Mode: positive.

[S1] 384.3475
main peaks, >25%	97.101 [C7H13+],83.085 [C6H11+],135.116 [C10H15+],95.085 [C7H11+],121.100 [C9H13+],149.132 [C11H17+],111.116 [C8H15+],114.091 [C6H12NO+],81.069 [C6H9+],109.101 [C8H13+],100.075 [C5H10NO+],111.080 [C7H11O+],303.304 [C22H39+ (loss of CH7NO3)],163.147 [C12H19+]
Interpretation: Likely formula C23H45NO3 ([M+H]+, ion C23H46NO3+). Confidence 0.97. Eluted at 1032 s.
Possible structures for C23H45NO3 [M+H]+ (probability): 23-amino-23-oxotricosanoic acid, NC(=O)CCCCCCCCCCCCCCCCCCCCCC(=O)O 0.13; other 0.87

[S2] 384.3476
main peaks, >25%	97.101 [C7H13+],83.085 [C6H11+],135.116 [C10H15+],95.085 [C7H11+],149.132 [C11H17+],121.101 [C9H13+],109.101 [C8H13+],81.069 [C6H9+],111.116 [C8H15+],100.075 [C5H10NO+],114.091 [C6H12NO+],303.304,123.116 [C9H15+],125.095 [C8H13O+]
Interpretation: Likely formula C23H45NO3 ([M+H]+, ion C23H46NO3+). Confidence 0.97. Eluted at 1035 s.
Possible structures for C23H45NO3 [M+H]+ (probability): 23-amino-23-oxotricosanoic acid, NC(=O)CCCCCCCCCCCCCCCCCCCCCC(=O)O 0.13; other 0.87

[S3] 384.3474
main peaks, >25%	97.101 [C7H13+],83.085 [C6H11+],135.116 [C10H15+],95.085 [C7H11+],149.132 [C11H17+],121.101 [C9H13+],111.116 [C8H15+],114.091 [C6H12NO+],109.101 [C8H13+],107.085 [C8H11+],81.069 [C6H9+],100.075 [C5H10NO+],303.305,111.080 [C7H11O+]
Interpretation: Likely formula C23H45NO3 ([M+H]+, ion C23H46NO3+). Class: Fatty Acyls. Confidence 0.97. Eluted at 1024 s.
Possible structures for C23H45NO3 [M+H]+ (probability): 23-amino-23-oxotricosanoic acid, NC(=O)CCCCCCCCCCCCCCCCCCCCCC(=O)O 0.13; other 0.87

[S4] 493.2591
main peaks, >25%	135.080 [C9H11O+]
other peaks, <25%	209.117 [C12H17O3+],119.085 [C9H11+],173.096 [C12H13O+],83.049 [C5H7O+],107.049 [C7H7O+],325.181
Interpretation: Likely formula C30H36O6 ([M+H]+, ion C30H37O6+). Confidence 0.91. Eluted at 987 s.
Possible structures for C30H36O6 [M+H]+ (probability): C=C(C)c1ccc(OCC(O)COc2ccc(C(C)(C)c3ccc(OCC(O)CO)cc3)cc2)cc1 (in silico) 0.18; other 0.82

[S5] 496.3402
main peaks, >25%	184.073 [C5H15NO4P+],104.106 [C5H14NO+]
other peaks, <25%	313.275,86.096 [C5H12N+]
Interpretation: lysophosphatidylcholine; LPC 16:0; C24H50NO7P; [M+H]+. Eluted at 997 s.

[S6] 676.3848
main peaks, >25%	135.080 [C9H11O+]
other peaks, <25%	419.221 [C27H31O4+],209.118,325.176,173.095 [C12H13O+],538.411,178.985,192.843
Interpretation: Likely formula C40H50O8 ([M+NH4]+, ion C40H54NO8+). Confidence 0.95. Eluted at 951 s.

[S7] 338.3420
main peaks, >25%	83.085 [C6H11+],97.101 [C7H13+],95.085 [C7H11+],121.101 [C9H13+],135.116 [C10H15+],81.069 [C6H9+],114.091 [C6H12NO+],149.132 [C11H17+],111.080 [C7H11O+],111.116 [C8H15+],100.075 [C5H10NO+],97.064 [C6H9O+],107.085 [C8H11+],93.069 [C7H9+]
Interpretation: The ion is C22H44NO+. Class: Fatty Acyls. Confidence 1.00. Eluted at 1016 s.

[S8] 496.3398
main peaks, >25%	184.073 [C5H15NO4P+],104.106 [C5H14NO+]
other peaks, <25%	86.096 [C5H12N+]
Interpretation: lysophosphatidylcholine; LPC 16:0; C24H50NO7P; [M+H]+. Eluted at 1030 s.

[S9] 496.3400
main peaks, >25%	184.073 [C5H15NO4P+],104.106 [C5H14NO+]
other peaks, <25%	86.096 [C5H12N+],124.999 [C2H6O4P+],328.950,90.965,222.785
Interpretation: lysophosphatidylcholine; LPC 16:0; C24H50NO7P; [M+H]+. Eluted at 1026 s.

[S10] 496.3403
main peaks, >25%	184.073 [C5H15NO4P+],104.107 [C5H14NO+]
other peaks, <25%	392.970,172.886
Interpretation: The ion is C24H51NO7P+. Confidence 1.00. Eluted at 1018 s.

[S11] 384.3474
main peaks, >25%	97.101 [C7H13+],83.085 [C6H11+],135.116 [C10H15+],121.101 [C9H13+],95.085 [C7H11+],149.132 [C11H17+],111.116 [C8H15+],109.101 [C8H13+],81.069 [C6H9+],114.091 [C6H12NO+],100.075 [C5H10NO+],111.080 [C7H11O+],107.085 [C8H11+],303.305
Interpretation: Likely formula C23H45NO3 ([M+H]+, ion C23H46NO3+). Confidence 0.91. Eluted at 1020 s.
Possible structures for C23H45NO3 [M+H]+ (probability): 23-amino-23-oxotricosanoic acid, NC(=O)CCCCCCCCCCCCCCCCCCCCCC(=O)O 0.15; other 0.85

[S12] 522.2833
main peaks, >25%	337.274,184.073 [C5H15NO4P+]
other peaks, <25%	105.069 [C8H9+],95.085 [C7H11+],81.070 [C6H9+],300.061,211.189,451.043,121.101 [C9H13+],119.117,88.039 [C3H6NO2+]
Interpretation: Likely formula C24H44NO9P ([M+H]+, ion C24H45NO9P+). Confidence 0.92. Eluted at 959 s.

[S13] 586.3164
main peaks, >25%	135.080 [C9H11O+],325.180,285.148 [C18H21O3+]
other peaks, <25%	173.096 [C12H13O+],133.064 [C9H9O+],191.106 [C12H15O2+],107.049 [C7H7O+]
Interpretation: Likely formula C36H40O6 ([M+NH4]+, ion C36H44NO6+). Confidence 0.95. Eluted at 950 s.
Possible structures for C36H40O6 [M+NH4]+ (probability): CC(C)(c1ccc(O)cc1)c1ccc(OCC(O)COc2ccc(C(C)(C)c3ccc(OCC4CO4)cc3)cc2)cc1 0.39; CC1(C)c2ccc(cc2)OCC(O)COc2ccc(cc2)C(C)(C)c2ccc(cc2)OCC(O)COc2ccc1cc2 0.32; other 0.29

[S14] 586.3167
main peaks, >25%	135.080 [C9H11O+],285.148 [C18H21O3+],325.179 [C21H25O3+]
other peaks, <25%	173.096 [C12H13O+],133.065 [C9H9O+],191.106 [C12H15O2+],107.049 [C7H7O+]
Interpretation: Likely formula C36H40O6 ([M+NH4]+, ion C36H44NO6+). Class: Benzene and substituted derivatives. Confidence 0.95. Eluted at 957 s.
Possible structures for C36H40O6 [M+NH4]+ (probability): CC(C)(c1ccc(O)cc1)c1ccc(OCC(O)COc2ccc(C(C)(C)c3ccc(OCC4CO4)cc3)cc2)cc1 0.39; CC1(C)c2ccc(cc2)OCC(O)COc2ccc(cc2)C(C)(C)c2ccc(cc2)OCC(O)COc2ccc1cc2 0.32; other 0.29

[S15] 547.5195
main peaks, >25%	474.430 [C31H56NO2+ (loss of C4H11N)],123.116 [C9H15+],547.520 [C35H67N2O2+ precursor]
other peaks, <25%	408.383 [C26H50NO2+],446.434 [C30H56NO+],81.069 [C6H9+]
Interpretation: The ion is C35H67N2O2+. Confidence 0.93. Eluted at 973 s.

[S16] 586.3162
main peaks, >25%	135.080 [C9H11O+],285.148,325.180
other peaks, <25%	173.096 [C12H13O+],191.106 [C12H15O2+],569.292,161.096 [C11H13O+],107.049 [C7H7O+],133.064 [C9H9O+]
Interpretation: Likely formula C36H40O6 ([M+NH4]+, ion C36H44NO6+). Confidence 0.95. Eluted at 946 s.
Possible structures for C36H40O6 [M+NH4]+ (probability): CC(C)(c1ccc(O)cc1)c1ccc(OCC(O)COc2ccc(C(C)(C)c3ccc(OCC4CO4)cc3)cc2)cc1 0.39; CC1(C)c2ccc(cc2)OCC(O)COc2ccc(cc2)C(C)(C)c2ccc(cc2)OCC(O)COc2ccc1cc2 0.32; other 0.29

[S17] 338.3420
main peaks, >25%	83.085 [C6H11+],97.101 [C7H13+],95.085 [C7H11+],135.116 [C10H15+],121.101 [C9H13+],81.069 [C6H9+],114.091 [C6H12NO+],100.075 [C5H10NO+],109.101 [C8H13+],107.085 [C8H11+],149.132 [C11H17+],111.116 [C8H15+],111.080 [C7H11O+],93.069 [C7H9+]
Interpretation: The ion is C22H44NO+. Class: Fatty Acyls. Confidence 1.00. Eluted at 1027 s.

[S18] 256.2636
main peaks, >25%	256.263 [C16H34NO+ precursor],88.075 [C4H10NO+]
other peaks, <25%	102.091 [C5H12NO+],116.106 [C6H14NO+],83.085 [C6H11+],95.085 [C7H11+],144.138 [C8H18NO+],97.100 [C7H13+],158.153 [C9H20NO+ (loss of C7H14)],130.122 [C7H16NO+],100.075 [C5H10NO+],186.184,97.064,176.092
Interpretation: Formula C16H33NO, ion [M+H]+. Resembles Palmitamide (CCCCCCCCCCCCCCCC(N)=O) but not peak for peak; possibly an isomer. Branching and double-bond position are not determined by this spectrum. Eluted at 987 s.

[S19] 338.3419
main peaks, >25%	83.085 [C6H11+],97.101 [C7H13+],95.085 [C7H11+],121.101 [C9H13+],135.116 [C10H15+],81.069 [C6H9+],100.075 [C5H10NO+],109.101 [C8H13+],107.085 [C8H11+],149.132 [C11H17+],111.116 [C8H15+],114.091 [C6H12NO+],111.080 [C7H11O+],93.069 [C7H9+]
Interpretation: The ion is C22H44NO+. Possibly formed in the source. Confidence 1.00. Eluted at 1024 s.

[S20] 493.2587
main peaks, >25%	135.080 [C9H11O+]
other peaks, <25%	209.117 [C12H17O3+],173.096 [C12H13O+],107.048 [C7H7O+],325.179 [C21H25O3+]
Interpretation: The ion is C30H37O6+. Class: Benzene and substituted derivatives. Confidence 0.99. Eluted at 951 s.

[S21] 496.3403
main peaks, >25%	184.073 [C5H15NO4P+],104.106 [C5H14NO+]
other peaks, <25%	313.272 [C19H37O3+],86.096 [C5H12N+]
Interpretation: The ion is C24H51NO7P+. Confidence 0.99. Eluted at 1014 s.

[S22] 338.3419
main peaks, >25%	83.085 [C6H11+],97.101 [C7H13+],135.116 [C10H15+],95.085 [C7H11+],121.101 [C9H13+],81.069 [C6H9+],109.101 [C8H13+],107.085 [C8H11+],111.116 [C8H15+],100.075 [C5H10NO+],111.080 [C7H11O+],149.132 [C11H17+],97.064 [C6H9O+],114.091 [C6H12NO+]
Interpretation: The ion is C22H44NO+. Class: Fatty Acyls. Possibly formed in the source. Confidence 1.00. Eluted at 1020 s.

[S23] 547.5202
main peaks, >25%	474.430 [C31H56NO2+ (loss of C4H11N)],123.116 [C9H15+],547.520 [C35H67N2O2+ precursor]
other peaks, <25%	408.382 [C26H50NO2+],81.069 [C6H9+],280.106,247.805
Interpretation: The ion is C35H67N2O2+. Confidence 0.93. Eluted at 997 s.

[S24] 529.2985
main peaks, >25%	529.298 [C25H46NaO10+ precursor]
other peaks, <25%	353.265 [C19H38NaO4+],395.277 [C23H39O5+],199.021 [C6H8NaO6+],511.287 [C25H44NaO9+ (loss of H2O)],162.999,217.942,195.927,457.361
Interpretation: Likely formula C25H46O10 ([M+Na]+, ion C25H46NaO10+). Confidence 0.97. Eluted at 996 s.

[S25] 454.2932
main peaks, >25%	313.273 [C19H37O3+]
other peaks, <25%	282.279 [C18H36NO+]
Interpretation: lysophosphatidylethanolamine; LPE 16:0; C21H44NO7P; [M+H]+. Eluted at 941 s.

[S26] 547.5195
main peaks, >25%	474.430 [C31H56NO2+ (loss of C4H11N)],123.116 [C9H15+],547.519 [C35H67N2O2+ precursor]
other peaks, <25%	408.384,81.069 [C6H9+]
Interpretation: Likely formula C35H66N2O2 ([M+H]+, ion C35H67N2O2+). Confidence 0.91. Eluted at 993 s.
Possible structures for C35H66N2O2 [M+H]+ (probability): CCCCCCCCCCCCCCCCCCCCCCC1CC(=O)N(C2CC(C)(C)NC(C)(C)C2)C1=O (in silico) 0.18; CCCCCCCCCCCCCCCCC(C)C(C)CC1C(=O)N(C2CC(C)(C)NC(C)(C)C2)C(=O)C1C 0.05; CCCCCCCCCCCCCCCCCCC(C)CC1C(=O)N(C2CC(C)(C)NC(C)(C)C2)C(=O)C1C 0.04; other 0.73

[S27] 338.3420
main peaks, >25%	83.085 [C6H11+],97.101 [C7H13+],95.085 [C7H11+],121.101 [C9H13+],81.069 [C6H9+],135.116 [C10H15+],109.101 [C8H13+],107.085 [C8H11+],149.132 [C11H17+],97.064 [C6H9O+],114.091 [C6H12NO+],100.075 [C5H10NO+],111.080 [C7H11O+],111.116 [C8H15+]
Interpretation: The ion is C22H44NO+. Confidence 1.00. Eluted at 1035 s.

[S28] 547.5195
main peaks, >25%	474.430 [C31H56NO2+ (loss of C4H11N)],123.116 [C9H15+],547.519 [C35H67N2O2+ precursor]
other peaks, <25%	408.383 [C26H50NO2+],81.069 [C6H9+],474.352
Interpretation: The ion is C35H67N2O2+. Confidence 0.93. Eluted at 989 s.

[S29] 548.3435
main peaks, >25%	245.226 [C18H29+],263.237 [C18H31O+],337.274,123.116 [C9H15+],95.085 [C7H11+],109.101 [C8H13+],161.132 [C12H17+],81.069 [C6H9+],175.148 [C13H19+]
other peaks, <25%	475.434,121.100 [C9H13+],163.147 [C12H19+],149.132 [C11H17+],133.100 [C10H13+]
Interpretation: Likely formula C27H46O10 ([M+NH4]+, ion C27H50NO10+). Confidence 0.93. Eluted at 954 s.

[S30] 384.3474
main peaks, >25%	97.101 [C7H13+],83.085 [C6H11+],135.116 [C10H15+],95.085 [C7H11+],114.091 [C6H12NO+],121.101 [C9H13+],149.132 [C11H17+],109.101 [C8H13+],81.069 [C6H9+],111.116 [C8H15+],111.080 [C7H11O+],303.304 [C22H39+ (loss of CH7NO3)],100.075 [C5H10NO+],338.341
Interpretation: Likely formula C23H45NO3 ([M+H]+, ion C23H46NO3+). Confidence 0.97. Eluted at 1017 s.
Possible structures for C23H45NO3 [M+H]+ (probability): 23-amino-23-oxotricosanoic acid, NC(=O)CCCCCCCCCCCCCCCCCCCCCC(=O)O 0.13; other 0.87

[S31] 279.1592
main peaks, >25%	149.023 [C8H5O3+],196.974
other peaks, <25%	214.984,219.990,121.028 [C7H5O2+],81.070 [C6H9+],95.085 [C7H11+],181.015
Interpretation: Likely formula C16H22O4 ([M+H]+, ion C16H23O4+). Confidence 0.95. Eluted at 946 s.
Possible structures for C16H22O4 [M+H]+ (probability): Dibutyl phthalate, CCCCOC(=O)c1ccccc1C(=O)OCCCC 0.47; other 0.53

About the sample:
Sample origin: Sorghum bicolor
Acquired on: Orbitrap Fusion
This injection: strain: accession PI29; material: root; method: HSS T3 reversed-phase LC, positive ESI, Orbitrap Fusion
Project: Sorghum Root Metabolomics
